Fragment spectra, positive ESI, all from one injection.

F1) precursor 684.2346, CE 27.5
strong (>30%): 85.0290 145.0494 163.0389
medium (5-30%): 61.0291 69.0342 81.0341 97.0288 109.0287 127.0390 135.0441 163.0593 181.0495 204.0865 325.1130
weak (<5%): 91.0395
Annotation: The ion is C27H42NO19+.
Assigned peaks: 61.0291 C2H5O2+; 69.0342 C4H5O+; 81.0341 C5H5O+; 85.0290 C4H5O2+; 97.0288 C5H5O2+; 109.0287 C6H5O2+; 127.0390 C6H7O3+; 135.0441 C8H7O2+; 145.0494 C6H9O4+; 163.0389 C9H7O3+; 181.0495 C9H9O4+; 204.0865 C8H14NO5+; 325.1130 C12H21O10+

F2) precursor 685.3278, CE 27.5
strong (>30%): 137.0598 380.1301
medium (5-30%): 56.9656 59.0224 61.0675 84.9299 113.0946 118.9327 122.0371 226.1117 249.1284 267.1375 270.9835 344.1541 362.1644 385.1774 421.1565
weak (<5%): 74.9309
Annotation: No annotation.

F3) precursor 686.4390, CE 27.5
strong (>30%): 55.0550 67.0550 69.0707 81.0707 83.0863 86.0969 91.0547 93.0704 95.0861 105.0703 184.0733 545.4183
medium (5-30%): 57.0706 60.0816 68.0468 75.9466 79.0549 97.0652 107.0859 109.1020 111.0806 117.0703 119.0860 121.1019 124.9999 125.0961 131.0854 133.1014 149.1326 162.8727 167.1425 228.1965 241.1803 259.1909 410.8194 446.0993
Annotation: The ion is C36H65NO9P+.
Assigned peaks: 55.0550 C4H7+; 57.0706 C4H9+; 60.0816 C3H10N+; 67.0550 C5H7+; 69.0707 C5H9+; 79.0549 C6H7+; 81.0707 C6H9+; 83.0863 C6H11+; 86.0969 C5H12N+; 91.0547 C7H7+; 93.0704 C7H9+; 95.0861 C7H11+; 97.0652 C6H9O+; 105.0703 C8H9+; 107.0859 C8H11+; 109.1020 C8H13+; 111.0806 C7H11O+; 117.0703 C9H9+; 119.0860 C9H11+; 121.1019 C9H13+; 124.9999 C2H6O4P+; 125.0961 C8H13O+; 131.0854 C10H11+; 133.1014 C10H13+; 149.1326 C11H17+; 167.1425 C11H19O+; 184.0733 C5H15NO4P+; 228.1965 C13H26NO2+; 241.1803 C14H25O3+; 259.1909 C14H27O4+

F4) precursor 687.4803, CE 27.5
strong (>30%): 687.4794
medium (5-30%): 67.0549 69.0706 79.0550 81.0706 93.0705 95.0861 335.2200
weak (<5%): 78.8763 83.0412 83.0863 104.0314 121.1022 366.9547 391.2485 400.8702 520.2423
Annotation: Likely formula C39H68O8 ([M+Na]+, ion C39H68NaO8+).
Assigned peaks: 67.0549 C5H7+; 69.0706 C5H9+; 79.0550 C6H7+; 81.0706 C6H9+; 83.0863 C6H11+; 93.0705 C7H9+; 95.0861 C7H11+; 121.1022 C9H13+; 335.2200 C18H32NaO4+; 391.2485 C23H35O5+; 687.4794 precursor

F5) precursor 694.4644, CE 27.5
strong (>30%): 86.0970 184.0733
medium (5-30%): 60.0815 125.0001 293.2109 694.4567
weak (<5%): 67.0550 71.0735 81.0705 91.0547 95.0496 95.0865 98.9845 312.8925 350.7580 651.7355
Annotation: [M]+ of PC 27:1;O2, C35H69NO10P.
Assigned peaks: 60.0815 C3H10N+; 81.0705 C6H9+; 86.0970 C5H12N+; 95.0865 C7H11+; 125.0001 C2H6O4P+; 184.0733 C5H15NO4P+; 293.2109 C18H29O3+

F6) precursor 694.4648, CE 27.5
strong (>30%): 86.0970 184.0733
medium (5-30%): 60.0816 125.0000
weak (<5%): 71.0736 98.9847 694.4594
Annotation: [M]+ of PC 27:1;O2, C35H69NO10P.
Assigned peaks: 60.0816 C3H10N+; 86.0970 C5H12N+; 125.0000 C2H6O4P+; 184.0733 C5H15NO4P+; 694.4594 precursor

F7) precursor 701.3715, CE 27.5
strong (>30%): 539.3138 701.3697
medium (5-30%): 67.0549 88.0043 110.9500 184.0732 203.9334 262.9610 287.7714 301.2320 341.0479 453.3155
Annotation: Unassigned.

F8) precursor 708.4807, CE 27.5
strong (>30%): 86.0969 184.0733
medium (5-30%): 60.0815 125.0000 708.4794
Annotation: The ion is C36H71NO10P+. Class: Glycerophospholipids.
Assigned peaks: 60.0815 C3H10N+; 86.0969 C5H12N+; 125.0000 C2H6O4P+; 184.0733 C5H15NO4P+; 708.4794 precursor

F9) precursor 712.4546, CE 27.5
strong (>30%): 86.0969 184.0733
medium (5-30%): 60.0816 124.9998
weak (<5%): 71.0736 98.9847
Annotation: The ion is C38H67NO9P+.
Assigned peaks: 60.0816 C3H10N+; 86.0969 C5H12N+; 124.9998 C2H6O4P+; 184.0733 C5H15NO4P+

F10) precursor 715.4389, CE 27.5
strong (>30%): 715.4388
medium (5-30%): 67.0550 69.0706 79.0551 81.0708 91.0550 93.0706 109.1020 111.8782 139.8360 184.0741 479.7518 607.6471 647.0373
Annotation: No confident match or formula.

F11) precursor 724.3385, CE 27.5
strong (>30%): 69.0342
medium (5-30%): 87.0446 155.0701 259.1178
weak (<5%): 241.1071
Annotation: Likely formula C32H50O17 ([M+NH4]+, ion C32H54NO17+).
Assigned peaks: 69.0342 C4H5O+; 87.0446 C4H7O2+; 155.0701 C8H11O3+; 259.1178 C12H19O6+
Candidates for C32H50O17 [M+NH4]+, with the chance of each: CC(O)CC(=O)OC(C)CC(=O)OC(C)CC(=O)OC(C)CC(=O)OC(C)CC(=O)OC(C)CC(=O)OC(C)CC(=O)OC(C)CC(=O)O (in silico) 0.23; other 0.77

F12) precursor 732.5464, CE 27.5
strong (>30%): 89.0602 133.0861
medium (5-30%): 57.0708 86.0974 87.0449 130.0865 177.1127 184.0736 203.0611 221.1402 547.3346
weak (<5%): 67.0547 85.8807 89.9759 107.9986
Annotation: The ion is C36H78NO13+.
Assigned peaks: 57.0708 C4H9+; 67.0547 C5H7+; 87.0449 C4H7O2+; 89.0602 C4H9O2+; 133.0861 C6H13O3+; 177.1127 C8H17O4+; 184.0736 C9H12O4+•; 547.3346 C24H51O13+ loss of C12H27N

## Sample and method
Study organism: Physcomitrium patens
Instrument: Q Exactive
Dataset: Reference metabolome of Physcomitrium patens, several tissues, redundant spectra removed
